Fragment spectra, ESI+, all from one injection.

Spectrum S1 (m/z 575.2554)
250.1026 (57, C17H13FN+), 251.1056 (12), 276.1186 (19, C19H15FN+), 292.1501 (19, C20H19FN+), 380.1681 (11), 422.2113 (11), 440.2233 (100, C26H31FNO4+ (loss of C7H5NO2)), 441.2263 (30), 466.2019 (15), 575.2551 (98, precursor)
[M+H]+ of C33H35FN2O6. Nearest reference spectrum para-Hydroxyatorvastatin, CC(C)c1c(C(=O)Nc2ccc(O)cc2)c(-c2ccccc2)c(-c2ccc(F)cc2)n1CCC(O)CC(O)CC(=O)O; the fit is partial, so an isomer is as likely. Alternative with the same formula: ortho-Hydroxyatorvastatin (CC(C)c1c(C(=O)Nc2ccccc2O)c(-c2ccccc2)c(-c2ccc(F)cc2)n1CCC(O)CC(O)CC(=O)O). Observed at 4.5 min.

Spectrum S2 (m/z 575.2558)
250.1031 (47, C17H13FN+), 251.1062 (10), 276.1188 (16, C19H15FN+), 292.1505 (18), 380.1661 (9, C23H23FNO3+ (loss of C10H13NO3)), 422.2127 (11, C26H29FNO3+ (loss of C7H7NO3)), 440.2241 (87), 441.2269 (24), 466.2027 (13, C27H29FNO5+ (loss of C6H7NO)), 575.2554 (100, precursor)
Ion formula C33H36FN2O6+; adduct and structure open. Estimated probability 1.00. Observed at 4.5 min.

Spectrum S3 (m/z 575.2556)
250.1032 (46, C17H13FN+), 251.1070 (9), 276.1188 (15, C19H15FN+), 292.1502 (16, C20H19FN+), 380.1656 (8, C23H23FNO3+ (loss of C10H13NO3)), 422.2124 (9, C26H29FNO3+ (loss of C7H7NO3)), 440.2235 (83, C26H31FNO4+ (loss of C7H5NO2)), 441.2271 (23), 466.2034 (13, C30H27FN2O2+•), 575.2556 (100, precursor)
[M+H]+ of C33H35FN2O6: para-Hydroxyatorvastatin, CC(C)c1c(C(=O)Nc2ccc(O)cc2)c(-c2ccccc2)c(-c2ccc(F)cc2)n1CCC(O)CC(O)CC(=O)O, or an isomer much like it. Likely class: Pyrroles. Estimated probability 0.98. Observed at 4.5 min.
Candidates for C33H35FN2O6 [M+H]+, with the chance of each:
  0.46 para-Hydroxyatorvastatin, CC(C)c1c(C(=O)Nc2ccc(O)cc2)c(-c2ccccc2)c(-c2ccc(F)cc2)n1CCC(O)CC(O)CC(=O)O
  0.12 ortho-Hydroxyatorvastatin, CC(C)c1c(C(=O)Nc2ccccc2O)c(-c2ccccc2)c(-c2ccc(F)cc2)n1CCC(O)CC(O)CC(=O)O
  0.42 other

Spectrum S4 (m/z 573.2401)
266.0933 (11, C17H14O3+•), 293.1209 (8, C19H16FNO+•), 306.1274 (30, C23H16N+), 308.1439 (30), 332.1132 (8, C17H18NO6+), 333.1463 (11), 436.1950 (15, C29H25FN2O+•), 454.2012 (43), 480.1761 (7), 573.2398 (100, precursor)
Likely formula C33H33FN2O6 ([M+H]+, ion C33H34FN2O6+). Estimated probability 0.94. Observed at 4.6 min.

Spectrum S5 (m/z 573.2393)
250.1028 (8, C17H13FN+), 290.1348 (16), 292.1499 (10, C20H19FN+), 293.1528 (5), 316.1534 (4, C18H22NO4+), 420.1980 (5, C29H25FN2+•), 438.2075 (21, C26H29FNO4+ (loss of C7H5NO2)), 439.2120 (6), 464.1864 (8), 573.2401 (100, precursor)
Likely formula C33H33FN2O6 ([M+H]+, ion C33H34FN2O6+). Estimated probability 0.94. Observed at 4.7 min.

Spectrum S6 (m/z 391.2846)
145.1013 (23, C11H13+), 215.1788 (11, C16H23+ (loss of C8H16O4)), 309.2579 (71, C23H33+ (loss of CH6O4)), 310.2623 (16), 337.2525 (21, C24H33O+ (loss of 3 H2O)), 355.2637 (96, C24H35O2+ (loss of 2 H2O)), 356.2657 (18), 373.2737 (100, C24H37O3+ (loss of H2O)), 374.2774 (23), 391.2837 (22, precursor)
Tentative: 12-Ketolithocholic acid (C24H38O4, [M+H]+), CC(CCC(=O)O)C1CCC2C3CCC4CC(O)CCC4(C)C3CC(=O)C12C, or a close isomer. Observed at 5.1 min.

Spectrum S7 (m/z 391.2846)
145.1014 (21, C11H13+), 215.1800 (10, C16H23+ (loss of C8H16O4)), 309.2581 (67, C23H33+ (loss of CH6O4)), 310.2614 (13), 337.2530 (22, C24H33O+ (loss of 3 H2O)), 355.2632 (88, C24H35O2+ (loss of 2 H2O)), 356.2671 (23), 373.2740 (100, C24H37O3+ (loss of H2O)), 374.2777 (22), 391.2853 (23, precursor)
Level 2: 12-Ketolithocholic acid | C24H38O4 | [M+H]+ | C1CC2CC(O)CCC2(C)C2CC(=O)C3(C)C(C(C)CCC(=O)O)CCC3C12 Isomers are not excluded. Class: Lipids and lipid-like molecules > Steroids and steroid derivatives. Observed at 5.1 min.

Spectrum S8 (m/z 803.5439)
171.1382 (4, C10H19O2+), 374.2774 (3), 391.2840 (5, C24H39O4+), 392.2866 (4), 413.2666 (100, C24H38NaO4+), 414.2701 (25), 415.2720 (4), 431.2801 (4), 605.9001 (2), 803.5438 (11, precursor)
Ion formula C48H76NaO8+; adduct and structure open. Likely class: Steroids and steroid derivatives. Estimated probability 1.00. Observed at 5.1 min.

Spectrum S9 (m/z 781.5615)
171.1387 (8, C10H19O2+), 309.2578 (40, C23H33+), 310.2606 (8), 337.2533 (15), 355.2638 (49), 356.2659 (12), 373.2742 (57, C24H37O3+), 374.2776 (13), 391.2846 (100, C24H39O4+), 392.2886 (27)
Ion formula C48H77O8+; adduct and structure open. Likely class: Steroids and steroid derivatives. Estimated probability 1.00. Observed at 5.1 min.

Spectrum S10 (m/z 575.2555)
250.1035 (52), 251.1066 (12), 276.1190 (20), 292.1508 (22), 422.2136 (12, C29H27FN2+•), 440.2238 (99), 441.2277 (26), 466.2024 (53, C27H29FNO5+ (loss of C6H7NO)), 467.2065 (13), 575.2548 (100, precursor)
[M+H]+ of C33H35FN2O6: para-Hydroxyatorvastatin, CC(C)c1c(C(=O)Nc2ccc(O)cc2)c(-c2ccccc2)c(-c2ccc(F)cc2)n1CCC(O)CC(O)CC(=O)O, or an isomer much like it. Likely class: Pyrroles. Estimated probability 0.97. Observed at 5.1 min.
Candidates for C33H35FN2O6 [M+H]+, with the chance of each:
  0.41 para-Hydroxyatorvastatin, CC(C)c1c(C(=O)Nc2ccc(O)cc2)c(-c2ccccc2)c(-c2ccc(F)cc2)n1CCC(O)CC(O)CC(=O)O
  0.12 ortho-Hydroxyatorvastatin, CC(C)c1c(C(=O)Nc2ccccc2O)c(-c2ccccc2)c(-c2ccc(F)cc2)n1CCC(O)CC(O)CC(=O)O
  0.47 other

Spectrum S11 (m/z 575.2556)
250.1031 (49, C17H13FN+), 251.1064 (10), 276.1194 (15), 292.1500 (20, C20H19FN+), 422.2141 (11, C29H27FN2+•), 440.2239 (90, C32H28N2+•), 441.2269 (26), 466.2032 (50, C27H29FNO5+ (loss of C6H7NO)), 467.2072 (13), 575.2556 (100, precursor)
[M+H]+ of C33H35FN2O6: para-Hydroxyatorvastatin, CC(C)c1c(C(=O)Nc2ccc(O)cc2)c(-c2ccccc2)c(-c2ccc(F)cc2)n1CCC(O)CC(O)CC(=O)O, or an isomer much like it. Likely class: Pyrroles. Estimated probability 0.97. Observed at 5.1 min.
Candidates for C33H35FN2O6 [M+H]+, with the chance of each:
  0.42 para-Hydroxyatorvastatin, CC(C)c1c(C(=O)Nc2ccc(O)cc2)c(-c2ccccc2)c(-c2ccc(F)cc2)n1CCC(O)CC(O)CC(=O)O
  0.12 ortho-Hydroxyatorvastatin, CC(C)c1c(C(=O)Nc2ccccc2O)c(-c2ccccc2)c(-c2ccc(F)cc2)n1CCC(O)CC(O)CC(=O)O
  0.46 other

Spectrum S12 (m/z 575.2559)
250.1031 (47, C17H13FN+), 276.1186 (15, C19H15FN+), 292.1494 (18, C20H19FN+), 380.1648 (10), 422.2140 (10, C29H27FN2+•), 440.2228 (83), 441.2270 (25), 466.2025 (53, C27H29FNO5+ (loss of C6H7NO)), 467.2062 (14), 575.2551 (100, precursor)
[M+H]+ of C33H35FN2O6: para-Hydroxyatorvastatin, CC(C)c1c(C(=O)Nc2ccc(O)cc2)c(-c2ccccc2)c(-c2ccc(F)cc2)n1CCC(O)CC(O)CC(=O)O, or an isomer much like it. Likely class: Pyrroles. Estimated probability 0.97. Observed at 5.2 min.
Candidates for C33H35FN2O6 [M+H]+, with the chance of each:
  0.41 para-Hydroxyatorvastatin, CC(C)c1c(C(=O)Nc2ccc(O)cc2)c(-c2ccccc2)c(-c2ccc(F)cc2)n1CCC(O)CC(O)CC(=O)O
  0.12 ortho-Hydroxyatorvastatin, CC(C)c1c(C(=O)Nc2ccccc2O)c(-c2ccccc2)c(-c2ccc(F)cc2)n1CCC(O)CC(O)CC(=O)O
  0.47 other

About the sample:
Species: Homo sapiens
Mass spectrometer: maXis impact HD
Study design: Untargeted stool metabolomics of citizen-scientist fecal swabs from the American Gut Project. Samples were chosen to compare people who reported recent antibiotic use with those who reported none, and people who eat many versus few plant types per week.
Material: stool (fecal swab)
Extract: 90% ethanol-water
Method: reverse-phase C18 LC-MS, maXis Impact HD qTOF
Dataset: American Gut Phase 1 - Metabolomics
